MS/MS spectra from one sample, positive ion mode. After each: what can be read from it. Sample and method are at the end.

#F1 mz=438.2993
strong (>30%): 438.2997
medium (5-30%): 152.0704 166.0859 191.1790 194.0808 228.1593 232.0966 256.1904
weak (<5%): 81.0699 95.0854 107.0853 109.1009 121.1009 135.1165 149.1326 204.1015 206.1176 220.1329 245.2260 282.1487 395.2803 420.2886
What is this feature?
Ion formula C28H40NO3+; adduct and structure open. Estimated probability 0.99. Retention time: 320 s.
Peaks:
81.0699 C6H9+
95.0854 C7H11+
107.0853 C8H11+
109.1009 C8H13+
149.1326 C11H17+
152.0704 C8H10NO2+
166.0859 C9H12NO2+
191.1790 C14H23+
194.0808 C10H12NO3+
204.1015 C12H14NO2+
206.1176 C12H16NO2+
220.1329 C13H18NO2+
228.1593 C12H22NO3+
232.0966 C13H14NO3+
245.2260 C18H29+
256.1904 C14H26NO3+
282.1487 C18H20NO2+
420.2886 C28H38NO2+ loss of H2O
438.2997 precursor

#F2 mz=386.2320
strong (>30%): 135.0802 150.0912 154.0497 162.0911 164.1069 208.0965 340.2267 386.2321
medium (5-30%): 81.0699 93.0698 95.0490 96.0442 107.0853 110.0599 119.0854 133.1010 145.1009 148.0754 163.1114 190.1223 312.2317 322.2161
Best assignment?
Ion formula C23H32NO4+; adduct and structure open. Class: Prenol lipids. Estimated probability 1.00. Retention time: 322 s.
Peaks:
81.0699 C6H9+
93.0698 C7H9+
95.0490 C6H7O+
96.0442 C5H6NO+
107.0853 C8H11+
110.0599 C6H8NO+
119.0854 C9H11+
135.0802 C9H11O+
145.1009 C11H13+
148.0754 C9H10NO+
150.0912 C9H12NO+
154.0497 C7H8NO3+
162.0911 C10H12NO+
163.1114 C11H15O+
164.1069 C10H14NO+
190.1223 C12H16NO+
208.0965 C11H14NO3+
312.2317 C21H30NO+ loss of C2H2O3
322.2161 C22H28NO+ loss of CH2O2 + H2O
340.2267 C22H30NO2+ loss of CH2O2
386.2321 precursor

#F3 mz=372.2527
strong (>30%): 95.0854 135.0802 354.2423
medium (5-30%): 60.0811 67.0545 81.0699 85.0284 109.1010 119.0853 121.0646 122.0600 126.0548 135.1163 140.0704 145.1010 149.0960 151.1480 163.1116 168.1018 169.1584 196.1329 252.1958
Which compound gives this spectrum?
Ion formula C23H34NO3+; adduct and structure open. Estimated probability 0.99. Retention time: 322 s.
Peaks:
60.0811 C3H10N+
67.0545 C5H7+
81.0699 C6H9+
85.0284 C4H5O2+
95.0854 C7H11+
109.1010 C8H13+
119.0853 C9H11+
121.0646 C8H9O+
122.0600 C7H8NO+
126.0548 C6H8NO2+
135.0802 C9H11O+
140.0704 C7H10NO2+
145.1010 C11H13+
149.0960 C10H13O+
151.1480 C11H19+
163.1116 C11H15O+
168.1018 C9H14NO2+
169.1584 C11H21O+
196.1329 C11H18NO2+
252.1958 C15H26NO2+
354.2423 C23H32NO2+ loss of H2O

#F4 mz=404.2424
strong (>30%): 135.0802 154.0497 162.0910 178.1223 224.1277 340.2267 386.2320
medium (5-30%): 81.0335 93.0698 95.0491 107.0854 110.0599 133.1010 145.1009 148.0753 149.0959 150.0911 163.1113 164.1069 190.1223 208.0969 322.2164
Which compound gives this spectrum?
Ion C23H34NO5+, likely [M+H]+ of C23H33NO5; structure open. Class: Prenol lipids. Estimated probability 0.95. Retention time: 323 s.
Peaks:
81.0335 C5H5O+
93.0698 C7H9+
95.0491 C6H7O+
107.0854 C8H11+
110.0599 C6H8NO+
135.0802 C9H11O+
145.1009 C11H13+
148.0753 C9H10NO+
149.0959 C10H13O+
150.0911 C9H12NO+
154.0497 C7H8NO3+
162.0910 C10H12NO+
163.1113 C11H15O+
164.1069 C10H14NO+
178.1223 C11H16NO+
190.1223 C12H16NO+
208.0969 C11H14NO3+
224.1277 C12H18NO3+
322.2164 C22H28NO+ loss of CH6O4
340.2267 C22H30NO2+ loss of CH2O2 + H2O
386.2320 C23H32NO4+ loss of H2O

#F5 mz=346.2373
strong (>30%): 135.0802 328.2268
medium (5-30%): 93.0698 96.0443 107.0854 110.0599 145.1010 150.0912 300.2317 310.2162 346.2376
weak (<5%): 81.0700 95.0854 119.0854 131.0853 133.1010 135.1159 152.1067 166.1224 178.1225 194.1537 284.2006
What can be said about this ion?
Ion C21H32NO3+, likely [M+H]+ of C21H31NO3; structure open. Estimated probability 0.77. Retention time: 325 s.
Peaks:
81.0700 C6H9+
93.0698 C7H9+
95.0854 C7H11+
96.0443 C5H6NO+
107.0854 C8H11+
110.0599 C6H8NO+
119.0854 C9H11+
131.0853 C10H11+
135.0802 C9H11O+
145.1010 C11H13+
150.0912 C9H12NO+
166.1224 C10H16NO+
178.1225 C11H16NO+
194.1537 C12H20NO+
284.2006 C19H26NO+ loss of C2H6O2
300.2317 C20H30NO+ loss of CH2O2
310.2162 C21H28NO+ loss of 2 H2O
328.2268 C21H30NO2+ loss of H2O
346.2376 precursor

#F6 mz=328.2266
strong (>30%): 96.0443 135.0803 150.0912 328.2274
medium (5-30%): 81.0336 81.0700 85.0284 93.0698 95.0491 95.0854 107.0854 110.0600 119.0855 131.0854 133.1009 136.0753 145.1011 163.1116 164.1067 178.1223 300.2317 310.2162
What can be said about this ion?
Ion formula C21H30NO2+; adduct and structure open. Estimated probability 0.99. Retention time: 327 s.
Peaks:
81.0336 C5H5O+
81.0700 C6H9+
85.0284 C4H5O2+
93.0698 C7H9+
95.0491 C6H7O+
95.0854 C7H11+
96.0443 C5H6NO+
107.0854 C8H11+
110.0600 C6H8NO+
119.0855 C9H11+
131.0854 C10H11+
135.0803 C9H11O+
136.0753 C8H10NO+
145.1011 C11H13+
150.0912 C9H12NO+
163.1116 C11H15O+
164.1067 C10H14NO+
178.1223 C11H16NO+
300.2317 C20H30NO+ loss of CO
310.2162 C21H28NO+ loss of H2O
328.2274 precursor

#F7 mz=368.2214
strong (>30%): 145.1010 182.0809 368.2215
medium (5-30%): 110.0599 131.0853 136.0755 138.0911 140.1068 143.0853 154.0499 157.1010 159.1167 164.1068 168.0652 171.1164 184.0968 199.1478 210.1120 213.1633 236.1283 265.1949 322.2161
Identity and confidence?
Ion formula C23H30NO3+; adduct and structure open. Estimated probability 0.99. Retention time: 327 s.
Peaks:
110.0599 C6H8NO+
131.0853 C10H11+
136.0755 C8H10NO+
138.0911 C8H12NO+
140.1068 C8H14NO+
143.0853 C11H11+
145.1010 C11H13+
154.0499 C7H8NO3+
157.1010 C12H13+
159.1167 C12H15+
164.1068 C10H14NO+
168.0652 C8H10NO3+
171.1164 C13H15+
182.0809 C9H12NO3+
184.0968 C9H14NO3+
199.1478 C15H19+
210.1120 C11H16NO3+
213.1633 C16H21+
236.1283 C13H18NO3+
265.1949 C20H25+
322.2161 C22H28NO+ loss of CH2O2
368.2215 precursor

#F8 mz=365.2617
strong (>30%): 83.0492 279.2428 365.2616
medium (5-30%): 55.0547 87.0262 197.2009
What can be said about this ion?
Level 4: C21H36N2OS | [M+H]+. Retention time: 329 s.
Peaks:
55.0547 C4H7+
83.0492 C5H7O+
87.0262 C4H7S+
197.2009 C12H25N2+
279.2428 C17H31N2O+ loss of C4H6S
365.2616 precursor

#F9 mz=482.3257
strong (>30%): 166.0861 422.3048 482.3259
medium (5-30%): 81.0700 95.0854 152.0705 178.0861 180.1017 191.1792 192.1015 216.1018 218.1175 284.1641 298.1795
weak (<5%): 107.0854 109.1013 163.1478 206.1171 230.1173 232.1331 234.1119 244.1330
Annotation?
Ion formula C30H44NO4+; adduct and structure open. Estimated probability 0.93. Retention time: 329 s.
Peaks:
81.0700 C6H9+
95.0854 C7H11+
107.0854 C8H11+
109.1013 C8H13+
152.0705 C8H10NO2+
163.1478 C12H19+
166.0861 C9H12NO2+
178.0861 C10H12NO2+
180.1017 C10H14NO2+
191.1792 C14H23+
192.1015 C11H14NO2+
206.1171 C12H16NO2+
216.1018 C13H14NO2+
218.1175 C13H16NO2+
230.1173 C14H16NO2+
232.1331 C14H18NO2+
234.1119 C13H16NO3+
244.1330 C15H18NO2+
284.1641 C18H22NO2+
298.1795 C19H24NO2+
422.3048 C28H40NO2+ loss of C2H4O2
482.3259 precursor

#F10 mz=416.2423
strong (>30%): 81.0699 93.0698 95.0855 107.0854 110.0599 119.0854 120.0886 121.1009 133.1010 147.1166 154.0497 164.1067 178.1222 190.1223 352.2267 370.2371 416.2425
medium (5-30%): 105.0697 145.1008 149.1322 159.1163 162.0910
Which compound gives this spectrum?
Ion C24H34NO5+, likely [M+H]+ of C24H33NO5; structure open. Class: Prenol lipids. Estimated probability 0.84. Retention time: 331 s.
Peaks:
81.0699 C6H9+
93.0698 C7H9+
95.0855 C7H11+
105.0697 C8H9+
107.0854 C8H11+
110.0599 C6H8NO+
119.0854 C9H11+
145.1008 C11H13+
147.1166 C11H15+
149.1322 C11H17+
154.0497 C7H8NO3+
159.1163 C12H15+
162.0910 C10H12NO+
164.1067 C10H14NO+
178.1222 C11H16NO+
190.1223 C12H16NO+
352.2267 C23H30NO2+ loss of CH2O2 + H2O
370.2371 C23H32NO3+ loss of CH2O2
416.2425 precursor
Possible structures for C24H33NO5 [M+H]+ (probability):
CC(=CCCC1=CCN(CC(=O)O)C1=O)CCC=C(C)CCCC1=CCC(=O)OC1 (in silico) 11%
not listed 89%

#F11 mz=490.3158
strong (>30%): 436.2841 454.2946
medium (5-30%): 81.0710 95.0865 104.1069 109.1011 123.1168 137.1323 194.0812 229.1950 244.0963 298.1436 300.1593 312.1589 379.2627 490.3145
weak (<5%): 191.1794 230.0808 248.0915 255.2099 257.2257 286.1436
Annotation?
Ion formula C28H44NO6+; adduct and structure open. Estimated probability 0.98. Retention time: 339 s.
Peaks:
104.1069 C5H14NO+
109.1011 C8H13+
137.1323 C10H17+
191.1794 C14H23+
194.0812 C10H12NO3+
229.1950 C17H25+
230.0808 C13H12NO3+
244.0963 C14H14NO3+
248.0915 C13H14NO4+
255.2099 C19H27+
257.2257 C19H29+
286.1436 C17H20NO3+
300.1593 C18H22NO3+
379.2627 C26H35O2+
436.2841 C28H38NO3+ loss of 3 H2O
454.2946 C28H40NO4+ loss of 2 H2O
490.3145 precursor

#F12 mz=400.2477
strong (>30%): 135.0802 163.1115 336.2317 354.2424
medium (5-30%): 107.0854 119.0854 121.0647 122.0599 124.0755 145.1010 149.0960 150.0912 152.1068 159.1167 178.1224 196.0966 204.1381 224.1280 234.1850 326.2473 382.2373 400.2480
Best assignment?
Ion formula C24H34NO4+; adduct and structure open. Class: Prenol lipids. Estimated probability 1.00. Retention time: 340 s.
Peaks:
107.0854 C8H11+
119.0854 C9H11+
121.0647 C8H9O+
122.0599 C7H8NO+
124.0755 C7H10NO+
135.0802 C9H11O+
145.1010 C11H13+
149.0960 C10H13O+
150.0912 C9H12NO+
152.1068 C9H14NO+
159.1167 C12H15+
163.1115 C11H15O+
178.1224 C11H16NO+
196.0966 C10H14NO3+
204.1381 C13H18NO+
224.1280 C12H18NO3+
234.1850 C15H24NO+
326.2473 C22H32NO+ loss of C2H2O3
336.2317 C23H30NO+ loss of CH2O2 + H2O
354.2424 C23H32NO2+ loss of CH2O2
382.2373 C24H32NO3+ loss of H2O
400.2480 precursor

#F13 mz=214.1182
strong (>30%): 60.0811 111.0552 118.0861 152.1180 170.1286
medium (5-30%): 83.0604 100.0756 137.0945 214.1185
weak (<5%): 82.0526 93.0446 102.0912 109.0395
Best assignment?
Ion formula C9H16N3O3+; adduct and structure open. Class: Carboxylic acids and derivatives. Estimated probability 0.93. Retention time: 340 s.
Peaks:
60.0811 C3H10N+
83.0604 C4H7N2+
100.0756 C5H10NO+
111.0552 C5H7N2O+
118.0861 C5H12NO2+ loss of C4H4N2O
152.1180 C8H14N3+ loss of CH2O3
170.1286 C8H16N3O+ loss of CO2
214.1185 precursor

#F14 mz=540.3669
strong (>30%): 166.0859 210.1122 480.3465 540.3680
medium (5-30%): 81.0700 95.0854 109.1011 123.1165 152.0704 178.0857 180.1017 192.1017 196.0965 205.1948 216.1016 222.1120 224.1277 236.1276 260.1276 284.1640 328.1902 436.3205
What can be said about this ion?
Ion formula C33H50NO5+; adduct and structure open. Estimated probability 0.94. Retention time: 345 s.
Peaks:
81.0700 C6H9+
95.0854 C7H11+
109.1011 C8H13+
152.0704 C8H10NO2+
166.0859 C9H12NO2+
178.0857 C10H12NO2+
180.1017 C10H14NO2+
192.1017 C11H14NO2+
196.0965 C10H14NO3+
205.1948 C15H25+
210.1122 C11H16NO3+
216.1016 C13H14NO2+
222.1120 C12H16NO3+
224.1277 C12H18NO3+
236.1276 C13H18NO3+
260.1276 C15H18NO3+
284.1640 C18H22NO2+
328.1902 C20H26NO3+
436.3205 C29H42NO2+
480.3465 C31H46NO3+ loss of C2H4O2
540.3680 precursor

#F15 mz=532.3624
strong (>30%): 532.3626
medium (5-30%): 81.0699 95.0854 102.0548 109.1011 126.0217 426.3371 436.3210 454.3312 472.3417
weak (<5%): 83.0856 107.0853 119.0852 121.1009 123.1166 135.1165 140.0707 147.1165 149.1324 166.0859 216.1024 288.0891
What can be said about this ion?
Ion formula C31H50NO6+; adduct and structure open. Estimated probability 0.97. Retention time: 347 s.
Peaks:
81.0699 C6H9+
83.0856 C6H11+
95.0854 C7H11+
102.0548 C4H8NO2+
107.0853 C8H11+
109.1011 C8H13+
119.0852 C9H11+
140.0707 C7H10NO2+
147.1165 C11H15+
149.1324 C11H17+
166.0859 C9H12NO2+
216.1024 C13H14NO2+
426.3371 C28H44NO2+
436.3210 C29H42NO2+ loss of C2H8O4
454.3312 C29H44NO3+ loss of C2H6O3
472.3417 C29H46NO4+ loss of C2H4O2
532.3626 precursor

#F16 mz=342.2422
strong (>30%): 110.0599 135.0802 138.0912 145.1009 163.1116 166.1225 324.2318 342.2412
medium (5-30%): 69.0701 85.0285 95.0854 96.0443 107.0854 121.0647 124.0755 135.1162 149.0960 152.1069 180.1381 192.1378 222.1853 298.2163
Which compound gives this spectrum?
Ion formula C22H32NO2+; adduct and structure open. Estimated probability 0.99. Retention time: 351 s.
Peaks:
69.0701 C5H9+
85.0285 C4H5O2+
95.0854 C7H11+
96.0443 C5H6NO+
107.0854 C8H11+
110.0599 C6H8NO+
121.0647 C8H9O+
124.0755 C7H10NO+
135.0802 C9H11O+
138.0912 C8H12NO+
145.1009 C11H13+
149.0960 C10H13O+
152.1069 C9H14NO+
163.1116 C11H15O+
166.1225 C10H16NO+
180.1381 C11H18NO+
192.1378 C12H18NO+
222.1853 C14H24NO+
298.2163 C20H28NO+ loss of C2H4O
324.2318 C22H30NO+ loss of H2O
342.2412 precursor

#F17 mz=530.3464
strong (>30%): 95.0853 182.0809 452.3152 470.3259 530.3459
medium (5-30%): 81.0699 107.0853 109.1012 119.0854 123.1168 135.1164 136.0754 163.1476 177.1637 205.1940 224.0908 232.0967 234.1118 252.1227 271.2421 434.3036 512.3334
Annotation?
Ion formula C31H48NO6+; adduct and structure open. Estimated probability 1.00. Retention time: 358 s.
Peaks:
81.0699 C6H9+
95.0853 C7H11+
107.0853 C8H11+
109.1012 C8H13+
119.0854 C9H11+
136.0754 C8H10NO+
163.1476 C12H19+
177.1637 C13H21+
182.0809 C9H12NO3+
205.1940 C15H25+
224.0908 C11H14NO4+
232.0967 C13H14NO3+
234.1118 C13H16NO3+
252.1227 C13H18NO4+
271.2421 C20H31+
434.3036 C29H40NO2+ loss of C2H8O4
452.3152 C29H42NO3+ loss of C2H6O3
470.3259 C29H44NO4+ loss of C2H4O2
530.3459 precursor

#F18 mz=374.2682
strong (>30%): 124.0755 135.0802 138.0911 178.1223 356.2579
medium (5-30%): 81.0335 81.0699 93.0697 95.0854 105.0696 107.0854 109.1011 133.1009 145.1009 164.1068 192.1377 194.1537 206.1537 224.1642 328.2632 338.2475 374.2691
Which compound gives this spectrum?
Ion formula C23H36NO3+; adduct and structure open. Class: Prenol lipids. Estimated probability 0.99. Retention time: 359 s.
Peaks:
81.0335 C5H5O+
81.0699 C6H9+
93.0697 C7H9+
95.0854 C7H11+
105.0696 C8H9+
107.0854 C8H11+
109.1011 C8H13+
124.0755 C7H10NO+
135.0802 C9H11O+
138.0911 C8H12NO+
145.1009 C11H13+
164.1068 C10H14NO+
178.1223 C11H16NO+
192.1377 C12H18NO+
194.1537 C12H20NO+
206.1537 C13H20NO+
224.1642 C13H22NO2+
328.2632 C22H34NO+ loss of CH2O2
338.2475 C23H32NO+ loss of 2 H2O
356.2579 C23H34NO2+ loss of H2O
374.2691 precursor

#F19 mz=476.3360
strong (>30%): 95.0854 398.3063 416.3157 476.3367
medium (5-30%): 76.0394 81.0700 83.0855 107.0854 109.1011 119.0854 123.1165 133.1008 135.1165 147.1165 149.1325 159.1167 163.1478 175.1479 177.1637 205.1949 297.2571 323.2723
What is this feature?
Ion formula probably C28H46NO5+. Estimated probability 0.73. Retention time: 360 s.
Peaks:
76.0394 C2H6NO2+
81.0700 C6H9+
83.0855 C6H11+
95.0854 C7H11+
107.0854 C8H11+
109.1011 C8H13+
119.0854 C9H11+
147.1165 C11H15+
149.1325 C11H17+
159.1167 C12H15+
163.1478 C12H19+
175.1479 C13H19+
177.1637 C13H21+
205.1949 C15H25+
297.2571 C22H33+
323.2723 C24H35+
398.3063 C26H40NO2+ loss of C2H6O3
416.3157 C26H42NO3+ loss of C2H4O2
476.3367 precursor

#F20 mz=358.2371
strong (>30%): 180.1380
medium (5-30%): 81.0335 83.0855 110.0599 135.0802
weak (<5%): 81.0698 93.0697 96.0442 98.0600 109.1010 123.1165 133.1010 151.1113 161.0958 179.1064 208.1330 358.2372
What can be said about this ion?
Ion formula C22H32NO3+; adduct and structure open. Estimated probability 0.91. Retention time: 360 s.
Peaks:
81.0335 C5H5O+
83.0855 C6H11+
96.0442 C5H6NO+
110.0599 C6H8NO+
135.0802 C9H11O+
179.1064 C11H15O2+
180.1380 C11H18NO+
358.2372 precursor

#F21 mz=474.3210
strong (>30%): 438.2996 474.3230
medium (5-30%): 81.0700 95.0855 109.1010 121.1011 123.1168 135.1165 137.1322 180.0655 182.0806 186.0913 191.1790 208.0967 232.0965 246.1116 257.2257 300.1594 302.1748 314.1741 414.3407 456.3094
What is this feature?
Ion formula C28H44NO5+; adduct and structure open. Estimated probability 0.99. Retention time: 363 s.
Peaks:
81.0700 C6H9+
95.0855 C7H11+
109.1010 C8H13+
137.1322 C10H17+
180.0655 C9H10NO3+
182.0806 C9H12NO3+
186.0913 C12H12NO+
191.1790 C14H23+
208.0967 C11H14NO3+
232.0965 C13H14NO3+
246.1116 C14H16NO3+
257.2257 C19H29+
300.1594 C18H22NO3+
302.1748 C18H24NO3+
314.1741 C19H24NO3+
438.2996 C28H40NO3+ loss of 2 H2O
456.3094 C28H42NO4+ loss of H2O
474.3230 precursor

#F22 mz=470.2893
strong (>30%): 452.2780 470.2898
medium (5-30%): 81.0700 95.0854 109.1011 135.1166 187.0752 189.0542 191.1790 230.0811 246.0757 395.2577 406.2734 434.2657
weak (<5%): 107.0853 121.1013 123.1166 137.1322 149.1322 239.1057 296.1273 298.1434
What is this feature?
Ion formula probably C28H40NO5+. Estimated probability 0.88. Retention time: 369 s.
Peaks:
81.0700 C6H9+
95.0854 C7H11+
107.0853 C8H11+
109.1011 C8H13+
137.1322 C10H17+
149.1322 C11H17+
187.0752 C12H11O2+
189.0542 C11H9O3+
191.1790 C14H23+
230.0811 C13H12NO3+
239.1057 C16H15O2+
246.0757 C13H12NO4+
296.1273 C18H18NO3+
298.1434 C18H20NO3+
395.2577 C26H35O3+ loss of C2H5NO2
406.2734 C27H36NO2+ loss of CH2O2 + H2O
452.2780 C28H38NO4+ loss of H2O
470.2898 precursor

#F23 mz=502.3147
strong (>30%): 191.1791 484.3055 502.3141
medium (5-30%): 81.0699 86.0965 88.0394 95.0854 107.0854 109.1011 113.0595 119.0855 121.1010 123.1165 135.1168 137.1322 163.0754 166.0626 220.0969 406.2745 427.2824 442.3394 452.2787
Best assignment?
Ion formula probably C29H44NO6+. This ion alone may not settle the call. Estimated probability 0.55. Retention time: 370 s.
Peaks:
81.0699 C6H9+
86.0965 C5H12N+
88.0394 C3H6NO2+
95.0854 C7H11+
107.0854 C8H11+
109.1011 C8H13+
113.0595 C6H9O2+
119.0855 C9H11+
137.1322 C10H17+
163.0754 C10H11O2+
166.0626 C9H10O3+•
191.1791 C14H23+
220.0969 C12H14NO3+
406.2745 C27H36NO2+ loss of C2H8O4
427.2824 C27H39O4+ loss of C2H5NO2
452.2787 C28H38NO4+ loss of CH6O2
484.3055 C29H42NO5+ loss of H2O
502.3141 precursor

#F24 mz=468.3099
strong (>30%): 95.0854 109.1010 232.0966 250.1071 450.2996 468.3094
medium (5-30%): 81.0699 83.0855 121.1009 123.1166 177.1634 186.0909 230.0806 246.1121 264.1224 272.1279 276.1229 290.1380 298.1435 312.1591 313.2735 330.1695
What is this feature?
Ion formula C29H42NO4+; adduct and structure open. Estimated probability 0.99. Retention time: 372 s.
Peaks:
81.0699 C6H9+
83.0855 C6H11+
95.0854 C7H11+
109.1010 C8H13+
177.1634 C13H21+
186.0909 C12H12NO+
230.0806 C13H12NO3+
232.0966 C13H14NO3+
246.1121 C14H16NO3+
250.1071 C13H16NO4+
264.1224 C14H18NO4+
272.1279 C16H18NO3+
276.1229 C15H18NO4+
290.1380 C16H20NO4+
298.1435 C18H20NO3+
312.1591 C19H22NO3+
313.2735 C19H37O3+
330.1695 C19H24NO4+
450.2996 C29H40NO3+ loss of H2O
468.3094 precursor

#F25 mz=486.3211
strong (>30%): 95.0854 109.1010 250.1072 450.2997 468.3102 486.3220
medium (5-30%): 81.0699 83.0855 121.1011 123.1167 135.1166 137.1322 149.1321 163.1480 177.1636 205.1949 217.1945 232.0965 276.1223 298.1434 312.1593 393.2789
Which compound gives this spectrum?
Ion formula C29H44NO5+; adduct and structure open. Estimated probability 0.99. Retention time: 373 s.
Peaks:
81.0699 C6H9+
83.0855 C6H11+
95.0854 C7H11+
109.1010 C8H13+
137.1322 C10H17+
149.1321 C11H17+
163.1480 C12H19+
177.1636 C13H21+
205.1949 C15H25+
217.1945 C16H25+
232.0965 C13H14NO3+
250.1072 C13H16NO4+
276.1223 C15H18NO4+
298.1434 C18H20NO3+
312.1593 C19H22NO3+
393.2789 C27H37O2+ loss of C2H7NO3
450.2997 C29H40NO3+ loss of 2 H2O
468.3102 C29H42NO4+ loss of H2O
486.3220 precursor

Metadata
Source given for the study: environmental samples
Instrument: Q Exactive
Study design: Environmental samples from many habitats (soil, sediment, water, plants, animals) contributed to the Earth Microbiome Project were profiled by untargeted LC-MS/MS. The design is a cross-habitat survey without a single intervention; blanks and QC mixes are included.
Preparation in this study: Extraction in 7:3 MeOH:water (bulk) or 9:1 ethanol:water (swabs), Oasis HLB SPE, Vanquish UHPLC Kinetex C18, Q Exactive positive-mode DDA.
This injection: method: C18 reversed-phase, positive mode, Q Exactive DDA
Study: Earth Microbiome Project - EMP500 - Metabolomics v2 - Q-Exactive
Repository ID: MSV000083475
